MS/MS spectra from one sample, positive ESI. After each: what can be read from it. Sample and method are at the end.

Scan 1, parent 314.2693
81.0701   1
83.0857   3
93.0701   1
95.0857   2
105.0702   1
109.1013   5 [C8H13+]
119.0858   1
135.1170   1
137.0960   2
142.1592   100 [C9H20N+]
154.1228   20 [C9H16NO+]
172.1333   46 [C9H18NO2+]
279.1610   1
279.1962   1
296.2598   2
314.2724   9 [C18H36NO3+ precursor]
Result: The ion is C18H36NO3+. RT 463 s.

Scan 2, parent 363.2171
81.0701   11 [C6H9+]
93.0699   8 [C7H9+]
95.0856   15 [C7H11+]
105.0700   8 [C8H9+]
107.0857   16 [C8H11+]
109.1013   85 [C8H13+]
119.0856   12 [C9H11+]
121.1012   17 [C9H13+]
133.1011   11
143.0855   16 [C11H11+]
145.1012   9 [C11H13+]
147.1169   14 [C11H15+]
149.0963   7 [C10H13O+]
159.1169   10 [C12H15+]
165.0912   47 [C10H13O2+]
173.1328   9 [C13H17+]
185.1329   14 [C14H17+]
197.1325   13 [C15H17+]
201.1277   9 [C14H17O+]
227.1437   7 [C16H19O+]
229.1953   79 [C17H25+]
239.1797   38 [C18H23+]
247.1333   13 [C15H19O3+]
257.1902   60 [C18H25O+]
267.1747   13 [C19H23O+ (loss of C2H8O4)]
275.2009   45 [C18H27O2+ (loss of C3H4O3)]
285.1850   49 [C19H25O2+ (loss of C2H6O3)]
289.2157   8 [C19H29O2+ (loss of C2H2O3)]
299.2008   9 [C20H27O2+ (loss of CH2O2 + H2O)]
303.1957   59 [C19H27O3+ (loss of C2H4O2)]
313.1796   9 [C20H25O3+ (loss of CH6O2)]
317.1746   9 [C19H25O4+ (loss of C2H6O)]
317.2114   11 [C20H29O3+ (loss of CH2O2)]
331.1906   100 [C20H27O4+ (loss of CH4O)]
345.2063   12 [C21H29O4+ (loss of H2O)]
363.2160   18 [C21H31O5+ precursor]
Result: C21H31O5+; most likely C21H30O5 as [M+H]+. No structure assigned. RT 468 s.

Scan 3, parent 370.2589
81.0701   6 [C6H9+]
93.0700   9 [C7H9+]
105.0699   6 [C8H9+]
107.0856   8 [C8H11+]
109.1013   7 [C8H13+]
121.1011   8 [C9H13+]
123.1169   29 [C9H15+]
131.0855   5 [C10H11+]
133.1013   10
145.1013   6 [C11H13+]
147.1171   6 [C11H15+]
155.0855   9 [C12H11+]
159.1171   9 [C12H15+]
173.1328   11 [C13H17+]
174.1359   8
183.1168   7 [C14H15+]
197.1327   20 [C15H17+]
199.1483   12 [C15H19+]
201.1639   47 [C15H21+]
209.1170   11 [C12H17O3+]
211.1483   34
215.1436   7
242.1988   6
243.2111   11 [C18H27+]
247.1696   16
253.1953   53 [C19H25+]
257.1538   10 [C17H21O2+]
260.2091   6
261.1487   10
271.2059   100 [C19H27O+ (loss of CH9NO4)]
288.2042   12
289.2159   48 [C19H29O2+ (loss of CH7NO3)]
299.2007   27 [C20H27O2+ (loss of H9NO3)]
317.2112   99 [C20H29O3+ (loss of 2 H2O + NH3)]
335.1850   13
335.2215   20 [C20H31O4+ (loss of H2O + NH3)]
Result: C20H36NO5+; most likely C20H32O5 as [M+NH4]+. No structure assigned. RT 479 s.

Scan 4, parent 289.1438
81.0701   2
85.0650   1
91.0544   1
93.0699   1
95.0856   2
105.0698   1
107.0857   4 [C8H11+]
109.1014   1
119.0859   1
121.0285   2
121.0649   1
121.1012   1
133.0650   1
135.0806   2
145.0653   1
147.0445   1
147.0805   2
153.0913   1
161.0599   100 [C10H9O2+]
173.0599   14 [C11H9O2+]
187.0755   11 [C12H11O2+]
201.0904   1
201.1274   1
217.1595   1
219.1757   1
225.1279   3
225.1637   2
243.1382   13 [C16H19O2+ (loss of CH2O2)]
243.1747   2
271.1330   1
271.1693   2
289.1441   38 [C17H21O4+ precursor]
Result: The ion is C17H21O4+. Likely class: Prenol lipids. RT 461 s.

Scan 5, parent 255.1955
81.0703   2
83.0857   100 [C6H11+]
85.0650   3
93.0701   2
95.0856   6 [C7H11+]
97.0649   18 [C6H9O+]
99.0440   1
107.0858   2
109.1013   4 [C8H13+]
111.0805   2
113.0599   1
119.0854   2
121.1012   1
135.0806   1
135.1165   1
137.0962   24 [C9H13O+]
153.0915   1
155.1068   87 [C9H15O2+]
159.1168   1
163.0755   1
173.1175   29 [C9H17O3+ (loss of C6H10)]
214.1203   8
237.1489   1
255.1959   12 [C15H27O3+ precursor]
Result: The ion is C15H27O3+. RT 481 s.

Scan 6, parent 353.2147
79.0544   5 [C6H7+]
81.0701   6 [C6H9+]
93.0700   5 [C7H9+]
95.0856   7 [C7H11+]
105.0699   7 [C8H9+]
107.0855   10 [C8H11+]
109.1012   6 [C8H13+]
111.0264   3 [C6H7S+]
113.0420   8 [C6H9S+]
119.0856   14 [C9H11+]
121.1012   11 [C9H13+]
123.1168   3 [C9H15+]
125.0420   4 [C7H9S+]
133.1012   10
135.1169   7 [C10H15+]
145.1012   4 [C11H13+]
147.1168   8 [C11H15+]
153.0733   7 [C9H13S+]
155.0889   4 [C9H15S+]
161.1326   3 [C12H17+]
165.0735   5 [C10H13S+]
167.0890   27 [C10H15S+]
171.0840   4 [C9H15OS+]
173.1326   28 [C13H17+]
175.1483   42 [C13H19+]
181.1048   6 [C11H17S+]
185.1326   4 [C14H17+]
203.1432   4 [C14H19O+]
219.1383   6 [C14H19O2+]
221.1538   50 [C14H21O2+]
255.2110   6 [C19H27+ (loss of CH6O3S)]
289.1990   9 [C19H29S+ (loss of CH2O2 + H2O)]
301.2165   5 [C20H29O2+ (loss of H4OS)]
307.2110   5
335.2045   12 [C20H31O2S+ (loss of H2O)]
353.2148   100 [C20H33O3S+ precursor]
Result: C20H33O3S+; most likely C20H32O3S as [M+H]+. No structure assigned. RT 482 s.

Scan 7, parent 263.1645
79.0546   1
81.0701   6 [C6H9+]
83.0857   2
93.0701   2
95.0856   7 [C7H11+]
97.0649   4 [C6H9O+]
105.0700   7 [C8H9+]
107.0857   2
109.0648   2
109.1016   1
111.0806   1
117.0698   2
119.0856   2
121.1013   4 [C9H13+]
123.0806   6 [C8H11O+]
125.0961   1
131.0859   2
133.1013   3
135.0807   3
135.1168   2
137.0960   2
143.0857   7 [C11H11+]
145.1013   2
147.1169   2
151.1123   1
157.1013   6 [C12H13+]
159.1168   2
161.0965   1
171.1166   2
175.1120   1
199.1483   59 [C15H19+ (loss of CH2O2 + H2O)]
201.1640   3
217.1590   100 [C15H21O+ (loss of CH2O2)]
218.1541   1
245.1548   3
263.1644   72 [C16H23O3+ precursor]
Result: The ion is C16H23O3+. RT 462 s.

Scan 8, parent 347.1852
81.0701   1
85.0650   1
93.0699   2
95.0856   2
103.0754   2
107.0855   2
111.0806   3
139.0754   4 [C8H11O2+]
145.1013   2
147.0804   1
147.1170   1
161.0605   1
161.0961   1
163.0756   1
171.1169   1
173.0966   2
187.1123   1
199.1116   2
201.0911   38 [C13H13O2+]
213.0914   5 [C14H13O2+]
213.1275   4 [C15H17O+]
215.1072   1
217.1226   1
219.1020   3
227.1069   6 [C15H15O2+]
241.1233   2
241.1589   5 [C17H21O+]
245.1171   3
255.1746   5 [C18H23O+ (loss of C2H4O4)]
265.1591   3
273.1851   2
283.1697   13 [C19H23O2+ (loss of CH2O2 + H2O)]
301.1802   27 [C19H25O3+ (loss of CH2O2)]
319.1906   2
329.1751   100 [C20H25O4+ (loss of H2O)]
347.1846   17 [C20H27O5+ precursor]
Result: C20H27O5+; most likely C20H26O5 as [M+H]+. No structure assigned. Likely class: Prenol lipids. RT 478 s.

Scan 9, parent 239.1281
79.0545   1
81.0701   3
83.0494   2
85.0649   6 [C5H9O+]
91.0543   3
93.0700   4
95.0492   22 [C6H7O+]
95.0856   3
105.0336   99 [C7H5O+]
105.0698   3
107.0856   3
109.1013   3
111.0805   2
113.0598   23 [C6H9O2+]
117.0911   4 [C6H13O2+]
119.0856   5 [C9H11+]
121.1012   7 [C9H13+]
123.0441   2
123.0805   5 [C8H11O+]
133.1011   2
137.0962   2
143.0856   2
145.1013   4 [C11H13+ (loss of C2H6O4)]
157.1014   1
159.1170   3
161.1325   4
163.0755   100 [C10H11O2+ (loss of C3H8O2)]
163.1115   2
175.1482   2
179.1070   2
185.1326   4
197.1172   2
203.1436   4
211.1695   1
221.1533   6
239.1259   2 [C13H19O4+ precursor]
Result: C13H19O4+; most likely C13H18O4 as [M+H]+. No structure assigned. Likely class: Benzene and substituted derivatives. RT 464 s.

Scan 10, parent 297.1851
81.0701   1
91.0543   1
93.0700   5 [C7H9+]
95.0857   3 [C7H11+]
105.0700   1
107.0856   3 [C8H11+]
109.1012   1
111.0806   1
119.0856   3 [C9H11+]
121.1013   2
125.0963   1
129.0700   1
131.0856   5 [C10H11+]
133.1012   2
143.0858   2 [C11H11+]
145.1013   44 [C11H13+]
155.0855   1
157.1013   4 [C12H13+]
159.1168   1
169.1012   4 [C13H13+]
171.1167   2
181.1012   3 [C14H13+]
183.1169   3 [C14H15+]
195.1170   15 [C15H15+]
196.1250   1
197.1331   1
208.1248   1
209.1326   9 [C16H17+ (loss of C4H8O2)]
211.1482   2 [C16H19+ (loss of C4H6O2)]
221.1332   2
223.1485   2 [C17H19+ (loss of C3H6O2)]
236.1563   17 [C18H20+•]
237.1640   4 [C18H21+ (loss of C2H4O2)]
251.1797   26 [C19H23+ (loss of CH2O2)]
282.1617   15 [C19H22O2+•]
297.1852   100 [C20H25O2+ precursor]
Result: The ion is C20H25O2+. Likely class: Prenol lipids. RT 484 s.

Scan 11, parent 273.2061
81.0701   2
83.0857   35 [C6H11+]
93.0699   2
95.0856   7 [C7H11+]
97.0649   23 [C6H9O+]
107.0857   4
109.1013   6 [C8H13+]
111.0805   1
119.0855   2
121.1011   1
133.0650   2
137.0962   34 [C9H13O+]
155.1068   100 [C9H15O2+]
171.0804   1
173.1174   25 [C9H17O3+]
197.0964   1
227.1433   6
255.1385   2
255.1963   5 [C15H27O3+ (loss of H2O)]
Result: The ion is C15H29O4+. RT 482 s.

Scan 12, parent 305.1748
85.0650   14 [C5H9O+]
93.0700   5 [C7H9+]
95.0856   6 [C7H11+]
97.0649   8 [C6H9O+]
105.0700   5 [C8H9+]
107.0857   5 [C8H11+]
111.0805   18 [C7H11O+]
113.0597   4 [C6H9O2+]
119.0856   4 [C9H11+]
123.0805   4 [C8H11O+]
133.1011   5
135.0807   6 [C9H11O+]
143.0858   4 [C11H11+]
145.1013   4 [C11H13+]
157.1012   4 [C12H13+]
159.1170   6 [C12H15+]
161.1324   4 [C12H17+]
175.1120   5 [C12H15O+]
177.0548   6 [C10H9O3+]
185.0963   6 [C13H13O+]
185.1324   6 [C14H17+]
199.1484   15 [C15H19+]
205.1226   4 [C13H17O2+]
209.1330   8 [C16H17+ (loss of C2H8O4)]
227.1433   17 [C16H19O+ (loss of C2H6O3)]
231.1745   5 [C16H23O+ (loss of C2H2O3)]
233.1174   9 [C14H17O3+ (loss of C4H8O)]
241.1589   28 [C17H21O+ (loss of CH2O2 + H2O)]
241.1952   7
245.1537   9 [C16H21O2+ (loss of C2H4O2)]
259.1704   18 [C17H23O2+ (loss of CH2O2)]
259.2066   13
273.1483   6 [C17H21O3+ (loss of CH4O)]
287.1652   16 [C18H23O3+ (loss of H2O)]
287.2014   8
305.1760   100 [C18H25O4+ precursor]
Result: The ion is C18H25O4+. RT 481 s.

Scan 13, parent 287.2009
81.0701   7 [C6H9+]
85.0651   4
93.0701   4 [C7H9+]
95.0856   16 [C7H11+]
105.0700   8 [C8H9+]
107.0855   5 [C8H11+]
109.1013   8 [C8H13+]
115.0755   4
119.0856   4
121.0648   4 [C8H9O+]
121.1013   9 [C9H13+]
133.0650   69 [C9H9O+]
133.1013   100
143.0855   4
145.0649   4 [C10H9O+]
147.0806   34 [C10H11O+]
147.1169   5 [C11H15+]
149.0963   4
159.0807   10 [C11H11O+]
161.0963   9 [C11H13O+]
167.1070   5 [C10H15O2+]
171.0806   9 [C12H11O+]
173.0963   6 [C12H13O+]
185.0962   14 [C13H13O+]
185.1322   5 [C14H17+]
187.1118   4
199.1116   4
199.1482   6 [C15H19+ (loss of C4H8O2)]
201.1281   4
213.0751   4
213.1277   13 [C15H17O+ (loss of C4H10O)]
241.1590   24 [C17H21O+ (loss of C2H6O)]
241.1955   22 [C18H25+ (loss of CH2O2)]
269.1544   14
269.1902   6 [C19H25O+ (loss of H2O)]
287.2011   20 [C19H27O2+ precursor]
Result: The ion is C19H27O2+. RT 467 s.

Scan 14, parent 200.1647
79.0545   8 [C6H7+]
81.0701   100 [C6H9+]
83.0493   3
83.0857   6 [C6H11+]
85.0649   52 [C5H9O+]
87.0441   1
91.0543   11 [C7H7+]
93.0700   5 [C7H9+]
95.0855   93 [C7H11+]
97.0648   9 [C6H9O+]
97.1012   2
99.0804   9 [C6H11O+]
101.0597   1
105.0699   15 [C8H9+ (loss of C3H13NO2)]
107.0855   6 [C8H11+ (loss of C3H11NO2)]
109.0648   2
109.1014   1
111.0804   1
119.0856   16 [C9H11+ (loss of C2H11NO2)]
121.1012   13 [C9H13+ (loss of C2H9NO2)]
123.0805   3
123.1168   17 [C9H15+ (loss of C2H7NO2)]
127.0753   2
128.9507   2
135.1168   3
137.1325   9 [C10H17+ (loss of CH5NO2)]
147.1168   59 [C11H15+ (loss of 2 H2O + NH3)]
153.1275   2
165.1275   41 [C11H17O+ (loss of H2O + NH3)]
182.1540   2
183.1380   19 [C11H19O2+ (loss of NH3)]
200.1645   8 [C11H22NO2+ precursor]
Result: The ion is C11H22NO2+. RT 464 s.

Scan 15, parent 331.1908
81.0701   3 [C6H9+]
83.0858   4 [C6H11+]
93.0698   4 [C7H9+]
95.0855   5 [C7H11+]
107.0856   5 [C8H11+]
109.1013   4 [C8H13+]
113.0598   3 [C6H9O2+]
121.1014   3 [C9H13+]
133.1011   4
135.0805   5 [C9H11O+]
135.1170   3 [C10H15+]
149.0964   4 [C10H13O+]
159.1172   3 [C12H15+]
169.1008   3 [C13H13+]
183.1175   4 [C14H15+]
185.1327   5 [C14H17+]
195.1018   4 [C11H15O3+]
197.1334   4 [C15H17+]
203.1068   4 [C13H15O2+]
211.1122   5 [C15H15O+]
213.1282   14 [C15H17O+]
225.1282   7 [C16H17O+]
225.1637   8 [C17H21+]
239.1816   5
242.0004   4
243.1747   13 [C17H23O+ (loss of C3H4O3)]
257.1902   8 [C18H25O+ (loss of C2H2O3)]
261.1484   3 [C16H21O3+ (loss of C4H6O)]
267.1746   29 [C19H23O+ (loss of CH2O2 + H2O)]
269.1905   8 [C19H25O+ (loss of CH2O3)]
277.2168   3
285.1853   69 [C19H25O2+ (loss of CH2O2)]
295.2276   3
303.1971   3
313.1804   24 [C20H25O3+ (loss of H2O)]
331.1905   100 [C20H27O4+ precursor]
Result: The ion is C20H27O4+. RT 460 s.

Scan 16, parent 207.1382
79.0544   17 [C6H7+]
81.0701   68 [C6H9+]
83.0493   6 [C5H7O+]
85.0650   10 [C5H9O+]
91.0543   20 [C7H7+]
93.0700   26 [C7H9+]
95.0492   23 [C6H7O+]
95.0856   45 [C7H11+]
97.0649   6 [C6H9O+]
105.0700   62 [C8H9+]
107.0856   100 [C8H11+]
109.0649   48 [C7H9O+ (loss of C6H10O)]
117.0700   5 [C9H9+ (loss of C4H10O2)]
119.0856   40 [C9H11+ (loss of C4H8O2)]
121.1013   10 [C9H13+ (loss of C4H6O2)]
123.0805   33 [C8H11O+ (loss of C5H8O)]
127.0754   10 [C7H11O2+ (loss of C6H8)]
129.0700   6 [C10H9+ (loss of C3H10O2)]
131.0856   75 [C10H11+ (loss of C3H8O2)]
133.1013   6
137.0962   76 [C9H13O+ (loss of C4H6O)]
143.0857   9 [C11H11+ (loss of C2H8O2)]
145.1013   30 [C11H13+ (loss of C2H6O2)]
147.0806   9 [C10H11O+ (loss of C3H8O)]
147.1169   88 [C11H15+ (loss of C2H4O2)]
149.0963   90 [C10H13O+ (loss of C3H6O)]
156.0936   13 [C12H12+•]
161.0961   7 [C11H13O+ (loss of C2H6O)]
161.1326   7 [C12H17+ (loss of CH2O2)]
165.1134   5
165.1275   7 [C11H17O+ (loss of C2H2O)]
171.1168   13 [C13H15+ (loss of 2 H2O)]
189.0911   10
189.1275   13 [C13H17O+ (loss of H2O)]
190.0813   4
207.1383   19 [C13H19O2+ precursor]
Result: The ion is C13H19O2+. RT 462 s.

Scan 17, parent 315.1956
81.0703   3
95.0856   6 [C7H11+]
107.0857   3
117.0701   3
131.0857   6 [C10H11+]
133.1013   3
143.0856   3
145.1014   4 [C11H13+]
147.0805   3
155.0856   8 [C12H11+]
157.1014   10 [C12H13+]
161.0965   3
169.1013   8 [C13H13+]
171.1169   7 [C13H15+]
175.1119   6 [C12H15O+]
181.1010   3
183.1170   7 [C14H15+]
185.1326   4 [C14H17+]
187.1117   4
189.1273   3
195.1170   22 [C15H15+]
197.1329   7 [C15H17+]
198.1404   2
199.1479   3
209.1330   7 [C16H17+]
211.1482   22 [C16H19+]
213.1277   5 [C15H17O+]
223.1486   3
227.1433   4 [C16H19O+ (loss of C4H8O2)]
241.1951   5 [C18H25+ (loss of C2H2O3)]
251.1797   44 [C19H23+ (loss of CH2O2 + H2O)]
269.1903   84 [C19H25O+ (loss of CH2O2)]
279.1741   3
282.1615   3
297.1853   100 [C20H25O2+ (loss of H2O)]
315.1959   45 [C20H27O3+ precursor]
Result: The ion is C20H27O3+. Likely class: Prenol lipids. RT 481 s.

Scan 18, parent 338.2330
81.0702   4 [C6H9+]
83.0858   3
87.0441   4 [C4H7O2+]
91.0544   5 [C7H7+]
93.0700   84 [C7H9+]
95.0495   3
95.0856   4
97.1014   4 [C7H13+]
101.0598   3
105.0698   5 [C8H9+]
107.0857   9 [C8H11+]
109.1014   4 [C8H13+]
110.0966   12 [C7H12N+]
119.0857   4
124.1122   2
125.0963   7 [C8H13O+]
133.1013   83
135.0806   10 [C9H11O+]
142.1228   3
150.1280   15 [C10H16N+]
151.1119   71 [C10H15O+]
152.1070   5 [C9H14NO+]
153.0912   7 [C9H13O2+]
154.1227   3
168.1385   29 [C10H18NO+]
170.1178   100 [C9H16NO2+]
188.1284   19 [C9H18NO3+]
257.1533   4
274.1886   2
275.1641   5 [C17H23O3+ (loss of C2H9NO)]
303.1588   5
303.1961   2
320.2240   3
321.1317   2
321.1696   3
338.2332   27 [C19H32NO4+ precursor]
Result: The ion is C19H32NO4+. RT 466 s.

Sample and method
Source given for the study: environmental samples
Acquired on: Q Exactive
Study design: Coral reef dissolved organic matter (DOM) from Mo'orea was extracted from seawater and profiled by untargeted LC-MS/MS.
Material: seawater DOM (PPL extract)
Method: Q Exactive LC-MS/MS, PPL extract
Setting: coral reef, Mo'orea
Data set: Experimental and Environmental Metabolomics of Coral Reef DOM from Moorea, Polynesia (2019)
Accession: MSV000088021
